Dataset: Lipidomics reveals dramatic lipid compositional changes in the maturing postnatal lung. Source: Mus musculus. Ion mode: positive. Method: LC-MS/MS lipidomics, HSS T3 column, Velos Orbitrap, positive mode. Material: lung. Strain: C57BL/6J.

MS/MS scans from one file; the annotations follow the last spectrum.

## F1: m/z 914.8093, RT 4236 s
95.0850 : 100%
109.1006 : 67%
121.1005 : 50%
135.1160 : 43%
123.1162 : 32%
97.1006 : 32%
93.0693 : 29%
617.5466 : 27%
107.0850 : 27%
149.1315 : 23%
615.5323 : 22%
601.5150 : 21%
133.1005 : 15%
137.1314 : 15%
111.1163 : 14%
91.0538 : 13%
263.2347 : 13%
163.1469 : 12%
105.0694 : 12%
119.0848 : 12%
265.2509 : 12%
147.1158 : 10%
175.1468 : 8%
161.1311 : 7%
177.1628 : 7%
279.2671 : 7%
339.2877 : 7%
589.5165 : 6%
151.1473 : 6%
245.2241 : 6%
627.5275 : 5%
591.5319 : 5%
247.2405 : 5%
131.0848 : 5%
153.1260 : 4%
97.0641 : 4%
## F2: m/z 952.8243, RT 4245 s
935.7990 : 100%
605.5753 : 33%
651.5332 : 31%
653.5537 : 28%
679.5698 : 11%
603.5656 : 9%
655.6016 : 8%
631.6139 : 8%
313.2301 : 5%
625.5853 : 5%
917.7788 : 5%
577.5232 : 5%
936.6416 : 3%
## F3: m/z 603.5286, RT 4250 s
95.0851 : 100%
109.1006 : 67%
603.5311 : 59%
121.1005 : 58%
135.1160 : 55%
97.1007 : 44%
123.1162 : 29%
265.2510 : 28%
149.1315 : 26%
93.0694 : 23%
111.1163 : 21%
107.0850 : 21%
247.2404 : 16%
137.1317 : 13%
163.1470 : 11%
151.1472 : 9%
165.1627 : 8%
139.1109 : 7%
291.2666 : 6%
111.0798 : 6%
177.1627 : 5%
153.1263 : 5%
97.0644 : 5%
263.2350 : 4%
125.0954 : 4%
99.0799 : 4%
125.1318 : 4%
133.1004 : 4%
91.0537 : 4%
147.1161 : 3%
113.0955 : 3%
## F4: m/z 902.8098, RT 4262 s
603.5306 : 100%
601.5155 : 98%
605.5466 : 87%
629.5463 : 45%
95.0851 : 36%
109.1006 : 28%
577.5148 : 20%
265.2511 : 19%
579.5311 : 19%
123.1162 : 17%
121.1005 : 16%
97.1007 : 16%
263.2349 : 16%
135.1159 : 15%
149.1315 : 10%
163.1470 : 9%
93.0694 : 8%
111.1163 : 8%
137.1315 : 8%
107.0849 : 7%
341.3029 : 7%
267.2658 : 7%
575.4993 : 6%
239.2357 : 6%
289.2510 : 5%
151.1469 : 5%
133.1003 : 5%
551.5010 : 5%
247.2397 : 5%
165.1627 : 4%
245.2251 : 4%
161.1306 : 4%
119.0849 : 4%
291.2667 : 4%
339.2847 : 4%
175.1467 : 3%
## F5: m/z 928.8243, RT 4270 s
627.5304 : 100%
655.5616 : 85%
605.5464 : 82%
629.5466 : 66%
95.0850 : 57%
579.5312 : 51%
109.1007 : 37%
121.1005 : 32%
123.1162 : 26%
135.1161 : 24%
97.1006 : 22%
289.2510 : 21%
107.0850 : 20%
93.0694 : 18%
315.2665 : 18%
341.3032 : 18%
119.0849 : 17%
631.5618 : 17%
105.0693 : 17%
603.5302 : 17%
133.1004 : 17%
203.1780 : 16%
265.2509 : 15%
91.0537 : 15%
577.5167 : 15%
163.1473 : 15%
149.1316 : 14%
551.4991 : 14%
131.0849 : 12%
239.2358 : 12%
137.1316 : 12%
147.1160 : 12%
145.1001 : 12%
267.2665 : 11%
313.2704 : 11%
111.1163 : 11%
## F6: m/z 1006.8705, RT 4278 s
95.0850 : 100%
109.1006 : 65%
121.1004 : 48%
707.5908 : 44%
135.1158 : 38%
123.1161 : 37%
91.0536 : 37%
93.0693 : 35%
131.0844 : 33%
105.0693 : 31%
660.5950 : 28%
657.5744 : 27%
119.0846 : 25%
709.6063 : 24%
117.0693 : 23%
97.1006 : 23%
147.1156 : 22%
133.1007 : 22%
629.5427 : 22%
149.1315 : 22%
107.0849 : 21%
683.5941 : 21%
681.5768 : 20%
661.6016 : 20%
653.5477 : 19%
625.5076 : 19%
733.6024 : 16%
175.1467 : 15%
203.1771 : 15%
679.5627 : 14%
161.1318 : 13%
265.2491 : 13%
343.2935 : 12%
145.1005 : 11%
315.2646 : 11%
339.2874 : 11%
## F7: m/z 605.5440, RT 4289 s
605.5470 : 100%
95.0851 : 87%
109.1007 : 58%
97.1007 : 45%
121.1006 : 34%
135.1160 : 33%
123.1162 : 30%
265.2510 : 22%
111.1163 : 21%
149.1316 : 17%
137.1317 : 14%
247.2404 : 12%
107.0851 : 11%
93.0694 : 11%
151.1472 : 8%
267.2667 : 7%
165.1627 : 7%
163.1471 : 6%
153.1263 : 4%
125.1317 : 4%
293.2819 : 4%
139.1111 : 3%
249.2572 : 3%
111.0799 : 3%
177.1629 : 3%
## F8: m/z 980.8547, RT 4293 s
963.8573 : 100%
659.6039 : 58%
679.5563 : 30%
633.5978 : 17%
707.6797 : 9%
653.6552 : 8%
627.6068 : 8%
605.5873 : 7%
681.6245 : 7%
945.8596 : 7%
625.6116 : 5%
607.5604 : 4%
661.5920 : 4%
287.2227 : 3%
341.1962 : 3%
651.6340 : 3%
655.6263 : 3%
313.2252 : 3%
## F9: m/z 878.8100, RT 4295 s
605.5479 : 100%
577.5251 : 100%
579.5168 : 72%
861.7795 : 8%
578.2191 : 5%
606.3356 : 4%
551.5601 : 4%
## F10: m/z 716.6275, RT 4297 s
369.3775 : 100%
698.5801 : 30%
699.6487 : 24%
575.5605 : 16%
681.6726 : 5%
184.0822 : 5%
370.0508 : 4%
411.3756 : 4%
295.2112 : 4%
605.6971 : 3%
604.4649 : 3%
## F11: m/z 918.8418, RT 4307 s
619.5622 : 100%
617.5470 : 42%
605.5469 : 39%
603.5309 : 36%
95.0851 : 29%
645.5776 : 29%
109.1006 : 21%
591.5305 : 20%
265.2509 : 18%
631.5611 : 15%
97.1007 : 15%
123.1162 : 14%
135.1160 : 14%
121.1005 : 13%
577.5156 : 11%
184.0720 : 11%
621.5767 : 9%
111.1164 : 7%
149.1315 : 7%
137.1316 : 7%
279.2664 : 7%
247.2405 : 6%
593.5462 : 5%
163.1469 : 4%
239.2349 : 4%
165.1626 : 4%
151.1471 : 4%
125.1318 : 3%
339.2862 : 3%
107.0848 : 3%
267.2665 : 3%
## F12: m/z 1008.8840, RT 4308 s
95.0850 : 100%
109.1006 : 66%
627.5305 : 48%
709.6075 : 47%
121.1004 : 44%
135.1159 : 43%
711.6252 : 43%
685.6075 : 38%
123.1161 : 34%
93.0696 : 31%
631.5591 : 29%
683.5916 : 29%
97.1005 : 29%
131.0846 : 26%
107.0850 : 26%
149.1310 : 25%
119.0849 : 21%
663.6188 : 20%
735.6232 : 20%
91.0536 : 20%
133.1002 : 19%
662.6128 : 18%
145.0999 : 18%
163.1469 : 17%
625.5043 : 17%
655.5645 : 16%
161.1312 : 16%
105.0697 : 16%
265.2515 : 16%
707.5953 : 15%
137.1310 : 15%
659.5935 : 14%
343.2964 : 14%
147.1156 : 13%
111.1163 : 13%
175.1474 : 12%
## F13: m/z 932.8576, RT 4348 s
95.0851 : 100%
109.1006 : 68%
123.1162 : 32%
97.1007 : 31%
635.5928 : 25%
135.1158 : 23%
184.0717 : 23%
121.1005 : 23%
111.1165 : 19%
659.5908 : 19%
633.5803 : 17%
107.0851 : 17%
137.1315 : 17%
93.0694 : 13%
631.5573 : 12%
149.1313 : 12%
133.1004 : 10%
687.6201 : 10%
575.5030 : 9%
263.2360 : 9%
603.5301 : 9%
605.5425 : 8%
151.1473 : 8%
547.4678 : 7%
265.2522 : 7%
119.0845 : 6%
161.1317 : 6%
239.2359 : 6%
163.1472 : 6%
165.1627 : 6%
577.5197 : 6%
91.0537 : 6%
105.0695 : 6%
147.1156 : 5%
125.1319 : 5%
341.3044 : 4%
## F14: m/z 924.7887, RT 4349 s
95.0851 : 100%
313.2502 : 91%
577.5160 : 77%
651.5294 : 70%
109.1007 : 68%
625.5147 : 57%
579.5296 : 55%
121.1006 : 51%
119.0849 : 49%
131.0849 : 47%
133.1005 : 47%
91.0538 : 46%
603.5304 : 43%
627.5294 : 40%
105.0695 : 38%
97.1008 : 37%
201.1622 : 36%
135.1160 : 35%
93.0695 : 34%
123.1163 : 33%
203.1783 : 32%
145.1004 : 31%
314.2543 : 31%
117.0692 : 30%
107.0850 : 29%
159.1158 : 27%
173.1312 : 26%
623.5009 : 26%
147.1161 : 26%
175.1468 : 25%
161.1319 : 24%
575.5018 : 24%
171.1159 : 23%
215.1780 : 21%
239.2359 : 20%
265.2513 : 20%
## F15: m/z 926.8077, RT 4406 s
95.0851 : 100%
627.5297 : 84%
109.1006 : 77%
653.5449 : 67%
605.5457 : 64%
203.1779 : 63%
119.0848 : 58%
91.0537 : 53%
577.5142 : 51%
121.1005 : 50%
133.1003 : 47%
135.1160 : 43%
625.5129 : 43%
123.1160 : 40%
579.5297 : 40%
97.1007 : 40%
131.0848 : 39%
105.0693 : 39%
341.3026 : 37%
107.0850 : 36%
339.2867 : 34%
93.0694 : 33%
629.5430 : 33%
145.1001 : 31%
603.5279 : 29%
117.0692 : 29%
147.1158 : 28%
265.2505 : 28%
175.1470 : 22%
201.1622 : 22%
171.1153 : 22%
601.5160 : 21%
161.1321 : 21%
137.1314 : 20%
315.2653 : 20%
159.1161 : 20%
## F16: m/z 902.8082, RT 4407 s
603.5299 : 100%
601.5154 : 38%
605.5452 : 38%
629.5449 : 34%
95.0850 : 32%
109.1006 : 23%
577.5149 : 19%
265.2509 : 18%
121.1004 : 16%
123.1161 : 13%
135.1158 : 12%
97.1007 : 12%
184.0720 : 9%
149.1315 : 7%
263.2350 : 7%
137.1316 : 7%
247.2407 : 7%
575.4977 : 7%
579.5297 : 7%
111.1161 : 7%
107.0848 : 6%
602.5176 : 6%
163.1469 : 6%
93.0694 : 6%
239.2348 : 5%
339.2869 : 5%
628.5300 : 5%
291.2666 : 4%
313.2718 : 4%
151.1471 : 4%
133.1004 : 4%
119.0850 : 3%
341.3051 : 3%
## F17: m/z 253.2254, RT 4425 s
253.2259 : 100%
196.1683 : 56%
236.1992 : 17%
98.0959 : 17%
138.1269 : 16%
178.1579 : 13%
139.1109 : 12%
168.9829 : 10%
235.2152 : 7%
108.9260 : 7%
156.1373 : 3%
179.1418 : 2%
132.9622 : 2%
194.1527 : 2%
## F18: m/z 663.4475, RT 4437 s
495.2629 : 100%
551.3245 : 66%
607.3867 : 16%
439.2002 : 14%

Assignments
F1 (914.8093): Lipid: TG 55:4 (C58H104O6, [M+NH4]+).
Peak assignments: 91.0538 = C7H7+ | 93.0693 = C7H9+ | 95.0850 = C7H11+ | 97.0641 = C6H9O+ | 97.1006 = C7H13+ | 105.0694 = C8H9+ | 107.0850 = C8H11+ | 109.1006 = C8H13+ | 111.1163 = C8H15+ | 119.0848 = C9H11+ | 121.1005 = C9H13+ | 123.1162 = C9H15+ | 131.0848 = C10H11+ | 133.1005 = C10H13+ | 135.1160 = C10H15+ | 137.1314 = C10H17+ | 147.1158 = C11H15+ | 149.1315 = C11H17+ | 151.1473 = C11H19+ | 153.1260 = C10H17O+ | 161.1311 = C12H17+ | 163.1469 = C12H19+ | 175.1468 = C13H19+ | 177.1628 = C13H21+ | 245.2241 = C18H29+ | 247.2405 = C18H31+ | 263.2347 = C18H31O+ | 265.2509 = C18H33O+ | 279.2671 = C19H35O+ | 339.2877 = C21H39O3+ | 589.5165 = C38H69O4+ | 591.5319 = C38H71O4+ | 601.5150 = C39H69O4+ | 615.5323 = C40H71O4+ | 617.5466 = C40H73O4+
F2 (952.8243): Ion formula C61H110NO6+; adduct and structure open. Likely class: Glycerolipids.
Peak assignments: 603.5656 = C40H75O3+ | 631.6139 = C46H79+ | 651.5332 = C43H71O4+ | 655.6016 = C44H79O3+ | 679.5698 = C41H77NO6+• | 935.7990 = C61H107O6+ (loss of NH3)
F3 (603.5286): Ion formula C39H71O4+; adduct and structure open.
Peak assignments: 93.0694 = C7H9+ | 95.0851 = C7H11+ | 97.0644 = C6H9O+ | 97.1007 = C7H13+ | 107.0850 = C8H11+ | 109.1006 = C8H13+ | 111.0798 = C7H11O+ | 111.1163 = C8H15+ | 121.1005 = C9H13+ | 123.1162 = C9H15+ | 125.0954 = C8H13O+ | 135.1160 = C10H15+ | 137.1317 = C10H17+ | 139.1109 = C9H15O+ | 149.1315 = C11H17+ | 151.1472 = C11H19+ | 153.1263 = C10H17O+ | 163.1470 = C12H19+ | 165.1627 = C12H21+ | 177.1627 = C13H21+ | 247.2404 = C18H31+ | 263.2350 = C18H31O+ | 265.2510 = C18H33O+ | 291.2666 = C20H35O+ | 603.5311 = C39H71O4+ precursor
F4 (902.8098): triacylglycerol; TG 54:3; C57H104O6; [M+NH4]+. Only the total of carbons and double bonds is known.
Peak assignments: 93.0694 = C7H9+ | 95.0851 = C7H11+ | 97.1007 = C7H13+ | 107.0849 = C8H11+ | 109.1006 = C8H13+ | 111.1163 = C8H15+ | 121.1005 = C9H13+ | 123.1162 = C9H15+ | 133.1003 = C10H13+ | 135.1159 = C10H15+ | 137.1315 = C10H17+ | 149.1315 = C11H17+ | 151.1469 = C11H19+ | 163.1470 = C12H19+ | 165.1627 = C12H21+ | 239.2357 = C16H31O+ | 245.2251 = C18H29+ | 247.2397 = C18H31+ | 263.2349 = C18H31O+ | 265.2511 = C18H33O+ | 267.2658 = C18H35O+ | 289.2510 = C20H33O+ | 341.3029 = C21H41O3+ | 551.5010 = C35H67O4+ | 575.4993 = C37H67O4+ | 577.5148 = C37H69O4+ | 579.5311 = C37H71O4+ | 601.5155 = C39H69O4+ | 603.5306 = C39H71O4+ | 605.5466 = C39H73O4+ | 629.5463 = C41H73O4+
F5 (928.8243): Lipid: TG 56:4 (C59H106O6, [M+NH4]+). Only the total of carbons and double bonds is known.
Peak assignments: 91.0537 = C7H7+ | 93.0694 = C7H9+ | 95.0850 = C7H11+ | 97.1006 = C7H13+ | 105.0693 = C8H9+ | 107.0850 = C8H11+ | 109.1007 = C8H13+ | 111.1163 = C8H15+ | 119.0849 = C9H11+ | 121.1005 = C9H13+ | 123.1162 = C9H15+ | 131.0849 = C10H11+ | 133.1004 = C10H13+ | 135.1161 = C10H15+ | 137.1316 = C10H17+ | 145.1001 = C11H13+ | 147.1160 = C11H15+ | 149.1316 = C11H17+ | 163.1473 = C12H19+ | 203.1780 = C15H23+ | 239.2358 = C16H31O+ | 265.2509 = C18H33O+ | 267.2665 = C18H35O+ | 289.2510 = C20H33O+ | 315.2665 = C22H35O+ | 341.3032 = C21H41O3+ | 551.4991 = C35H67O4+ | 577.5167 = C37H69O4+ | 579.5312 = C37H71O4+ | 603.5302 = C39H71O4+ | 605.5464 = C39H73O4+ | 627.5304 = C41H71O4+ | 629.5466 = C41H73O4+ | 631.5618 = C41H75O4+ | 655.5616 = C43H75O4+
F6 (1006.8705): Lipid: TG 62:7 (C65H112O6, [M+NH4]+).
Peak assignments: 91.0536 = C7H7+ | 93.0693 = C7H9+ | 95.0850 = C7H11+ | 97.1006 = C7H13+ | 105.0693 = C8H9+ | 107.0849 = C8H11+ | 109.1006 = C8H13+ | 117.0693 = C9H9+ | 119.0846 = C9H11+ | 121.1004 = C9H13+ | 123.1161 = C9H15+ | 131.0844 = C10H11+ | 133.1007 = C10H13+ | 135.1158 = C10H15+ | 145.1005 = C11H13+ | 147.1156 = C11H15+ | 149.1315 = C11H17+ | 161.1318 = C12H17+ | 175.1467 = C13H19+ | 339.2874 = C21H39O3+ | 653.5477 = C43H73O4+ | 679.5627 = C45H75O4+ | 681.5768 = C45H77O4+ | 683.5941 = C45H79O4+ | 707.5908 = C47H79O4+ | 709.6063 = C47H81O4+
F7 (605.5440): C39H73O4+; most likely C39H74O5 as [M+H-H2O]+. No structure assigned. Likely class: Glycerolipids.
Peak assignments: 93.0694 = C7H9+ | 95.0851 = C7H11+ | 97.1007 = C7H13+ | 107.0851 = C8H11+ | 109.1007 = C8H13+ | 111.1163 = C8H15+ | 121.1006 = C9H13+ | 123.1162 = C9H15+ | 125.1317 = C9H17+ | 135.1160 = C10H15+ | 137.1317 = C10H17+ | 149.1316 = C11H17+ | 151.1472 = C11H19+ | 153.1263 = C10H17O+ | 163.1471 = C12H19+ | 165.1627 = C12H21+ | 247.2404 = C18H31+ | 265.2510 = C18H33O+ | 267.2667 = C18H35O+ | 293.2819 = C20H37O+ | 605.5470 = C39H73O4+ precursor
F8 (980.8547): Ion formula C63H114NO6+; adduct and structure open. Likely class: Glycerolipids.
Peak assignments: 607.5604 = C39H75O4+ | 627.6068 = C43H79O2+ | 653.6552 = C46H85O+ | 963.8573 = C63H113NO5+•
F9 (878.8100): Ion formula C55H108NO6+; adduct and structure open. Likely class: Glycerolipids.
Peak assignments: 605.5479 = C39H73O4+
F10 (716.6275): No annotation.
F11 (918.8418): Level 3: TG 55:2 | C58H108O6 | [M+NH4]+. Sum composition; the individual chains are not resolved.
Peak assignments: 95.0851 = C7H11+ | 97.1007 = C7H13+ | 109.1006 = C8H13+ | 111.1164 = C8H15+ | 121.1005 = C9H13+ | 123.1162 = C9H15+ | 135.1160 = C10H15+ | 137.1316 = C10H17+ | 149.1315 = C11H17+ | 247.2405 = C18H31+ | 265.2509 = C18H33O+ | 279.2664 = C19H35O+ | 577.5156 = C37H69O4+ | 591.5305 = C38H71O4+ | 593.5462 = C38H73O4+ | 603.5309 = C39H71O4+ | 605.5469 = C39H73O4+ | 617.5470 = C40H73O4+ | 619.5622 = C40H75O4+ | 621.5767 = C40H77O4+ | 631.5611 = C41H75O4+ | 645.5776 = C42H77O4+
F12 (1008.8840): Level 3: TG 62:6 | C65H114O6 | [M+NH4]+.
Peak assignments: 91.0536 = C7H7+ | 93.0696 = C7H9+ | 95.0850 = C7H11+ | 97.1005 = C7H13+ | 105.0697 = C8H9+ | 107.0850 = C8H11+ | 109.1006 = C8H13+ | 111.1163 = C8H15+ | 119.0849 = C9H11+ | 121.1004 = C9H13+ | 123.1161 = C9H15+ | 131.0846 = C10H11+ | 133.1002 = C10H13+ | 135.1159 = C10H15+ | 137.1310 = C10H17+ | 145.0999 = C11H13+ | 147.1156 = C11H15+ | 149.1310 = C11H17+ | 161.1312 = C12H17+ | 163.1469 = C12H19+ | 175.1474 = C13H19+ | 265.2515 = C18H33O+ | 343.2964 = C24H39O+ | 625.5043 = C40H67NO4+• | 627.5305 = C41H71O4+ | 655.5645 = C43H75O4+ | 659.5935 = C43H79O4+ | 683.5916 = C45H79O4+ | 685.6075 = C45H81O4+ | 707.5953 = C47H79O4+ | 709.6075 = C47H81O4+ | 711.6252 = C47H83O4+ | 735.6232 = C49H83O4+
F13 (932.8576): Lipid: TG 56:2 (C59H110O6, [M+NH4]+).
Peak assignments: 91.0537 = C7H7+ | 93.0694 = C7H9+ | 95.0851 = C7H11+ | 97.1007 = C7H13+ | 105.0695 = C8H9+ | 107.0851 = C8H11+ | 109.1006 = C8H13+ | 111.1165 = C8H15+ | 119.0845 = C9H11+ | 121.1005 = C9H13+ | 123.1162 = C9H15+ | 125.1319 = C9H17+ | 133.1004 = C10H13+ | 135.1158 = C10H15+ | 137.1315 = C10H17+ | 147.1156 = C11H15+ | 149.1313 = C11H17+ | 151.1473 = C11H19+ | 161.1317 = C12H17+ | 163.1472 = C12H19+ | 165.1627 = C12H21+ | 239.2359 = C16H31O+ | 263.2360 = C18H31O+ | 265.2522 = C18H33O+ | 341.3044 = C21H41O3+ | 547.4678 = C35H63O4+ | 603.5301 = C39H71O4+ | 633.5803 = C41H77O4+ | 635.5928 = C41H79O4+ | 659.5908 = C43H79O4+
F14 (924.7887): Level 3: TG 56:6 | C59H102O6 | [M+NH4]+.
Peak assignments: 91.0538 = C7H7+ | 93.0695 = C7H9+ | 95.0851 = C7H11+ | 97.1008 = C7H13+ | 105.0695 = C8H9+ | 107.0850 = C8H11+ | 109.1007 = C8H13+ | 117.0692 = C9H9+ | 119.0849 = C9H11+ | 121.1006 = C9H13+ | 123.1163 = C9H15+ | 131.0849 = C10H11+ | 133.1005 = C10H13+ | 135.1160 = C10H15+ | 145.1004 = C11H13+ | 147.1161 = C11H15+ | 159.1158 = C12H15+ | 161.1319 = C12H17+ | 171.1159 = C13H15+ | 173.1312 = C13H17+ | 175.1468 = C13H19+ | 201.1622 = C15H21+ | 203.1783 = C15H23+ | 215.1780 = C16H23+ | 239.2359 = C16H31O+ | 265.2513 = C18H33O+ | 313.2502 = C22H33O+ | 575.5018 = C37H67O4+ | 577.5160 = C37H69O4+ | 579.5296 = C37H71O4+ | 603.5304 = C39H71O4+ | 623.5009 = C41H67O4+ | 625.5147 = C41H69O4+ | 627.5294 = C41H71O4+ | 651.5294 = C43H71O4+
F15 (926.8077): Level 3: TG 56:5 | C59H104O6 | [M+NH4]+. Sum composition; the individual chains are not resolved.
Peak assignments: 91.0537 = C7H7+ | 93.0694 = C7H9+ | 95.0851 = C7H11+ | 97.1007 = C7H13+ | 105.0693 = C8H9+ | 107.0850 = C8H11+ | 109.1006 = C8H13+ | 117.0692 = C9H9+ | 119.0848 = C9H11+ | 121.1005 = C9H13+ | 123.1160 = C9H15+ | 131.0848 = C10H11+ | 133.1003 = C10H13+ | 135.1160 = C10H15+ | 137.1314 = C10H17+ | 145.1001 = C11H13+ | 147.1158 = C11H15+ | 159.1161 = C12H15+ | 161.1321 = C12H17+ | 171.1153 = C13H15+ | 175.1470 = C13H19+ | 201.1622 = C15H21+ | 203.1779 = C15H23+ | 265.2505 = C18H33O+ | 315.2653 = C22H35O+ | 339.2867 = C21H39O3+ | 341.3026 = C21H41O3+ | 577.5142 = C37H69O4+ | 579.5297 = C37H71O4+ | 601.5160 = C39H69O4+ | 605.5457 = C39H73O4+ | 625.5129 = C41H69O4+ | 627.5297 = C41H71O4+ | 653.5449 = C43H73O4+
F16 (902.8082): Lipid: TG 54:3 (C57H104O6, [M+NH4]+).
Peak assignments: 93.0694 = C7H9+ | 95.0850 = C7H11+ | 97.1007 = C7H13+ | 107.0848 = C8H11+ | 109.1006 = C8H13+ | 111.1161 = C8H15+ | 121.1004 = C9H13+ | 123.1161 = C9H15+ | 135.1158 = C10H15+ | 137.1316 = C10H17+ | 149.1315 = C11H17+ | 151.1471 = C11H19+ | 163.1469 = C12H19+ | 239.2348 = C16H31O+ | 247.2407 = C18H31+ | 263.2350 = C18H31O+ | 265.2509 = C18H33O+ | 291.2666 = C20H35O+ | 313.2718 = C19H37O3+ | 339.2869 = C21H39O3+ | 575.4977 = C37H67O4+ | 577.5149 = C37H69O4+ | 579.5297 = C37H71O4+ | 601.5154 = C39H69O4+ | 603.5299 = C39H71O4+ | 605.5452 = C39H73O4+ | 629.5449 = C41H73O4+
F17 (253.2254): Ion formula C15H29N2O+; adduct and structure open.
Peak assignments: 98.0959 = C6H12N+ | 138.1269 = C9H16N+ | 139.1109 = C9H15O+ | 156.1373 = C9H18NO+ (loss of C6H11N) | 178.1579 = C12H20N+ (loss of C3H9NO) | 196.1683 = C12H22NO+ (loss of C3H7N) | 235.2152 = C15H27N2+ (loss of H2O) | 236.1992 = C15H26NO+ (loss of NH3) | 253.2259 = C15H29N2O+ precursor
F18 (663.4475): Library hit: Tris(2,4-di-tert-butylphenyl)phosphate; C42H63O4P; [M+H]+; CC(C)(C)c1ccc(OP(=O)(Oc2ccc(C(C)(C)C)cc2C(C)(C)C)Oc2ccc(C(C)(C)C)cc2C(C)(C)C)c(C(C)(C)C)c1.
Peak assignments: 439.2002 = C26H32O4P+ | 495.2629 = C30H40O4P+ | 551.3245 = C34H48O4P+ | 607.3867 = C38H56O4P+ (loss of C4H8)
